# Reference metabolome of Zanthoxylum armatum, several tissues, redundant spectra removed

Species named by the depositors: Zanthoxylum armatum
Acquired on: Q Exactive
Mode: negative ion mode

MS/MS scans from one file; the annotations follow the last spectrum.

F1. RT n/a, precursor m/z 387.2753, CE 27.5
59.0138/100 (C2H3O2-)
F2. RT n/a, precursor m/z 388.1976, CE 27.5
59.0138/4 (C2H3O2-)
61.9883/100
69.9371/3
F3. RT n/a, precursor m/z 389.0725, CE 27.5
55.0188/2
57.0345/13 (C3H5O-)
59.0138/8 (C2H3O2-)
71.0138/7 (C3H3O2-)
72.9931/2
75.0087/4 (C2H3O3-)
83.0138/4 (C4H3O2-)
85.0295/100 (C4H5O2-)
86.0328/3
111.0087/7 (C5H3O3-)
121.0298/4 (C7H5O2-)
129.0196/8 (C5H5O4-)
147.0299/15 (C5H7O5-)
153.0559/2
191.0197/25 (C6H7O7- (loss of C9H10O5))
197.0454/5 (C9H9O5- (loss of C6H8O7))
209.0302/14 (C6H9O8- (loss of C9H8O4))
389.0736/3 (C15H17O12- precursor)

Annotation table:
F1 (387.2753): The ion is C21H39O6-.
F2 (388.1976): The ion is C18H30NO8-.
F3 (389.0725): Ion C15H17O12-, likely [M-H]- of C15H18O12; structure open.
Chance of each structure for C15H18O12 [M-H]-: COc1cc(C(=O)OC(C(=O)O)C(O)C(O)C(O)C(=O)O)cc(OC)c1O (in silico) (0.21); none of these (0.79)
